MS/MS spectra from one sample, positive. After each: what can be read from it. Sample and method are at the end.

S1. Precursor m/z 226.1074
226.107:1000 = precursor
180.101:21
174.889:19
157.061:22
129.881:21
126.055:650 = C6H8NO2+ loss of C5H8O2
101.059:264 = C5H9O2+ loss of C6H7NO2
83.049:77 = C5H7O+ loss of C6H9NO3
59.050:18
55.055:186 = C4H7+ loss of C7H9NO4
Best ion formula, uncertain: C11H16NO4+. RT = 1.1 min.
Chance of each structure for C11H15NO4 [M+H]+: 5-(3-hydroxy-2-methyl-4-oxo-1-pyridinyl)pentanoic acid, Cc1c(O)c(=O)ccn1CCCCC(=O)O, p=0.35 | none of these, p=0.65

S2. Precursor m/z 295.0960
295.096:1000 = precursor
278.089:9
277.086:52 = C18H13O3+ loss of H2O
271.096:10
268.105:13
267.102:198 = C17H15O3+ loss of CO
254.090:12
253.086:305 = C16H13O3+ loss of C2H2O
249.091:124 = C17H13O2+ loss of CH2O2
239.107:16 = C16H15O2+ loss of C2O2
225.091:204 = C15H13O2+ loss of C3H2O2
221.096:48 = C16H13O+ loss of C2H2O3
211.075:34 = C14H11O2+ loss of C4H4O2
210.067:7
197.096:8
56.898:7
Composition C18H15O4+; not identified further. RT = 3.4 min

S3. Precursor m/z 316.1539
316.155:1000 = precursor
285.135:59
216.121:131
216.102:319 = C13H14NO2+ loss of C5H8O2
101.060:108 = C5H9O2+
76.026:44
55.055:79 = C4H7+
Composition C18H22NO4+; not identified further. RT = 1.2 min

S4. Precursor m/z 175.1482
175.148:357 = precursor
160.088:33
147.117:25
133.101:122 = C10H13+ loss of C3H6
119.086:1000 = C9H11+ loss of C4H8
105.070:56 = C8H9+ loss of C5H10
91.054:20
81.070:24
69.070:27
Composition C13H19+; not identified further. RT = 2.9 min

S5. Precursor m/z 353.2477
353.248:1000 = precursor
335.237:245 = C24H31O+ loss of H2O
317.225:52 = C24H29+ loss of 2 H2O
290.936:43
235.100:51
211.149:91 = C16H19+ loss of C8H14O2
197.132:61 = C15H17+ loss of C9H16O2
159.117:173 = C12H15+ loss of C12H18O2
157.101:232 = C12H13+ loss of C12H20O2
145.101:71 = C11H13+
143.086:51 = C11H11+
125.970:47
121.101:50 = C9H13+
119.085:65 = C9H11+
107.086:56 = C8H11+
105.070:61 = C8H9+
95.086:60 = C7H11+
93.070:56 = C7H9+
92.982:40
81.070:55 = C6H9+
51.044:41
Best ion formula, uncertain: C24H33O2+. RT = 4.2 min

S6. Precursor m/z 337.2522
337.254:824 = precursor
320.246:56
319.242:703 = C24H31+ loss of H2O
295.206:36
293.226:38
228.145:32
227.143:424 = C16H19O+ loss of C8H14
225.163:38
223.148:108 = C17H19+ loss of C7H14O
211.149:35
210.135:60
209.132:1000 = C16H17+ loss of C8H16O
206.222:28
199.148:35
197.133:31
183.118:42 = C14H15+ loss of C10H18O
171.117:54 = C13H15+ loss of C11H18O
159.117:40
157.101:35
119.085:36
109.101:29
85.065:39
Best ion formula, uncertain: C24H33O+. RT = 4.9 min

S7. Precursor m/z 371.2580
371.258:1000 = precursor
353.249:670 = C24H33O2+ loss of H2O
335.235:147
318.217:74
225.164:124 = C17H21+ loss of C7H14O3
211.148:144 = C16H19+ loss of C8H16O3
173.132:75 = C13H17+ loss of C11H18O3
159.117:138 = C12H15+
157.100:205 = C12H13+
147.117:82 = C11H15+
143.086:82 = C11H11+
133.101:67 = C10H13+
121.101:83 = C9H13+
105.070:62 = C8H9+
95.085:131 = C7H11+
81.070:83 = C6H9+
73.983:63
51.978:55
Composition C24H35O3+; not identified further. Class: Steroids and steroid derivatives. RT = 4.4 min

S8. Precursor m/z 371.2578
371.259:1000 = precursor
353.247:898 = C24H33O2+ loss of H2O
335.237:248 = C24H31O+ loss of 2 H2O
227.179:66 = C17H23+ loss of C7H12O3
211.149:68 = C16H19+ loss of C8H16O3
197.132:70 = C15H17+ loss of C9H18O3
175.112:67 = C12H15O+ loss of C12H20O2
173.132:83 = C13H17+ loss of C11H18O3
171.116:70
159.117:310 = C12H15+
157.101:191 = C12H13+
149.096:62 = C10H13O+
145.101:91 = C11H13+
133.101:154 = C10H13+
131.086:92 = C10H11+
121.101:61 = C9H13+
119.086:66 = C9H11+
107.085:93 = C8H11+
105.070:65 = C8H9+
95.086:165 = C7H11+
93.070:63 = C7H9+
81.070:75 = C6H9+
Composition C24H35O3+; not identified further. Class: Steroids and steroid derivatives. RT = 4.2 min

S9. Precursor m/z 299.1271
299.128:77 = precursor
282.120:80
281.117:1000 = C18H17O3+ loss of H2O
264.109:58
263.106:901 = C18H15O2+ loss of 2 H2O
239.107:75 = C16H15O2+ loss of C2H4O2
205.086:44 = C12H13O3+ loss of C6H6O
187.075:281 = C12H11O2+ loss of C6H8O2
175.794:31
175.075:34
174.994:37
169.929:36
166.842:32
161.060:188 = C10H9O2+ loss of C8H10O2
159.080:40 = C11H11O+ loss of C7H8O3
145.065:218 = C10H9O+ loss of C8H10O3
133.065:352 = C9H9O+ loss of C9H10O3
108.053:44
107.049:690 = C7H7O+ from *Cc1cccc(O)c1
105.070:34
[M+H]+, C18H18O4, O=C1OCC(Cc2cccc(O)c2)C1Cc1cccc(O)c1, Enterolactone [level 2]. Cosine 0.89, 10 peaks. RT = 3.3 min

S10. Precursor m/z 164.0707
164.071:256 = precursor
140.030:20
139.982:34
137.079:25
136.076:1000 = C8H10NO+ loss of CO
131.974:69
113.964:148
105.070:36
93.070:21
72.937:25
Composition C9H10NO2+; not identified further. RT = 3.1 min.
Chance of each structure for C9H11NO3 [M+H-H2O]+: Tyrosine, NC(Cc1ccc(O)cc1)C(=O)O, p=0.15 | 2-(2-imino-6-oxocyclohexylidene)propanoic acid, CC(C(=O)O)=C1C(=N)CCCC1=O, p=0.05 | CC(=O)c1c(CO)cnc(C)c1O, p=0.04 | 3-Hydroxyphenylalanine, NC(Cc1cccc(O)c1)C(=O)O, p=0.03 | none of these, p=0.73

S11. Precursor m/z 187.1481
187.148:1000 = precursor
172.125:49 = C13H16+•
159.117:207 = C12H15+ loss of C2H4
145.101:481 = C11H13+ loss of C3H6
131.085:98 = C10H11+ loss of C4H8
88.021:216
Composition C14H19+; not identified further. RT = 4.8 min

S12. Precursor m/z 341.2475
341.248:1000 = precursor
185.131:62
159.117:86 = C12H15+ loss of C11H18O2
147.117:113 = C11H15+ loss of C12H18O2
145.101:235 = C11H13+ loss of C12H20O2
135.117:61 = C10H15+
131.086:93 = C10H11+
117.069:64 = C9H9+
105.070:112 = C8H9+
95.086:58 = C7H11+
93.070:59 = C7H9+
83.049:59 = C5H7O+
73.054:56
Composition C23H33O2+; not identified further. Class: Steroids and steroid derivatives. RT = 4.8 min.
Chance of each structure for C23H32O2 [M+H]+: C#CC1(OC(C)=O)CCC2C3CCC4CC=CCC4(C)C3CCC21C, p=0.20 | C#CC1(C(C)=O)CCC2C3CCC4CC(=O)CCC4(C)C3CCC21C, p=0.17 | C#CC1(O)CCC2(C)C(CCC3C2CCC2(C)C3CCC2(O)C#C)C1, p=0.07 | C#CC1=CCC2C3CCC4CC(OC(C)=O)CCC4(C)C3CCC12C (in silico), p=0.03 | none of these, p=0.53

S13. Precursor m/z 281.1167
281.117:184 = precursor
263.106:167 = C18H15O2+ loss of H2O
245.095:61 = C18H13O+ loss of 2 H2O
235.112:22
149.060:92 = C9H9O2+ loss of C9H8O
134.068:40
133.065:1000 = C9H9O+ loss of C9H8O2
107.049:63 = C7H7O+ loss of C11H10O2
105.070:43 = C8H9+ loss of C10H8O3
Composition C18H17O3+; not identified further. RT = 4.2 min

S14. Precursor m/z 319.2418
319.242:1000 = precursor
263.178:51
237.162:56
223.148:165 = C17H19+ loss of C7H12
211.148:85 = C16H19+ loss of C8H12
209.132:251 = C16H17+ loss of C8H14
159.117:65 = C12H15+ loss of C12H16
109.101:99 = C8H13+
Best ion formula, uncertain: C24H31+. RT = 4.4 min

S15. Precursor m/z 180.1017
180.102:1000 = precursor
162.092:53 = C10H12NO+ loss of H2O
156.970:31
140.068:28
138.958:9
138.091:132 = C8H12NO+ loss of C2H2O
136.112:33 = C9H14N+ loss of CO2
134.097:16 = C9H12N+ loss of CH2O2
134.013:36
121.089:90 = C8H11N+•
120.081:118 = C8H10N+ loss of C2H4O2
116.972:14
116.002:33
110.096:18 = C7H12N+ loss of C3H2O2
97.991:11
56.965:50
Composition C10H14NO2+; not identified further. RT = 3.7 min

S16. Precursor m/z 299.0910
281.081:151 = C17H13O4+ loss of H2O
269.809:31
253.190:36
253.086:270 = C16H13O3+ loss of CH2O2
239.071:197 = C15H11O3+ loss of C2H4O2
187.039:49 = C11H7O3+ loss of C6H8O2
162.817:29
107.049:1000 = C7H7O+ loss of C10H8O4
Composition C17H15O5+; not identified further. RT = 3.5 min

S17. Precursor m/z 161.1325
161.132:1000 = precursor
158.103:20
138.901:18
138.034:19
133.101:316 = C10H13+ loss of C2H4
121.064:16
119.086:620 = C9H11+ loss of C3H6
107.086:28 = C8H11+ loss of C4H6
105.070:449 = C8H9+ loss of C4H8
95.085:43 = C7H11+ loss of C5H6
93.070:84 = C7H9+ loss of C5H8
92.076:16
91.054:155 = C7H7+ loss of C5H10
81.070:166 = C6H9+ loss of C6H8
79.054:22
69.070:31 = C5H9+ loss of C7H8
67.055:42 = C5H7+ loss of C7H10
65.923:17
55.055:18
Composition C12H17+; not identified further. RT = 5.0 min

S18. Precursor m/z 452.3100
452.311:1000 = precursor
406.307:137 = C23H40N3O3+ loss of CH2O2
373.116:35
156.077:252 = C6H10N3O2+
112.087:42 = C5H10N3+
110.071:535 = C5H8N3+
95.085:30 = C7H11+
95.060:47 = C5H7N2+
81.070:27 = C6H9+
67.054:24 = C5H7+
C24H42N3O5+; most likely C24H41N3O5 as [M+H]+. No structure assigned. Class: Carboxylic acids and derivatives. RT = 4.1 min.
Chance of each structure for C24H41N3O5 [M+H]+: O=C(O)CCCCCCCCCCCCCCCCC(=O)NC(Cc1cnc[nH]1)C(=O)O (in silico), p=0.09 | O=C(CCCCCCCC1OC1CCCCCCCCO)NC(Cc1cnc[nH]1)C(=O)O (in silico), p=0.05 | none of these, p=0.86

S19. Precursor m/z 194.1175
194.117:1000 = precursor
136.047:31
135.044:608 = C8H7O2+ loss of C3H9N
133.101:17
107.049:18
101.060:22
94.065:93 = C6H8N+ loss of C5H8O2
58.066:169 = C3H8N+ loss of C8H8O2
Composition C11H16NO2+; not identified further. RT = 2.8 min.
Chance of each structure for C11H16NO2 [M]+: (4-carboxyphenyl)methyl-trimethylazanium, C[N+](C)(C)Cc1ccc(C(=O)O)cc1, p=0.18 | (3-carboxyphenyl)methyl-trimethylazanium, C[N+](C)(C)Cc1cccc(C(=O)O)c1, p=0.04 | none of these, p=0.78

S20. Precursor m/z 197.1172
197.117:103 = precursor
181.102:83
179.107:284 = C11H15O2+ loss of H2O
174.984:241
161.095:59 = C11H13O+ loss of 2 H2O
135.117:76 = C10H15+ loss of CH2O3
134.019:49
133.101:86 = C10H13+ loss of CH2O2 + H2O
107.085:91 = C8H11+ loss of C3H6O3
91.054:1000 = C7H7+ loss of C4H10O3
Composition C11H17O3+; not identified further. RT = 2.8 min

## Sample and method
Organism: Rattus
MS platform: Q Exactive
Preparation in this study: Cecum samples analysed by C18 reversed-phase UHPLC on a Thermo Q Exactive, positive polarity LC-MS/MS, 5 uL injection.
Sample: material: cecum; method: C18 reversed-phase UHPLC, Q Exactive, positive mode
Study: SEED - Rat Cecum
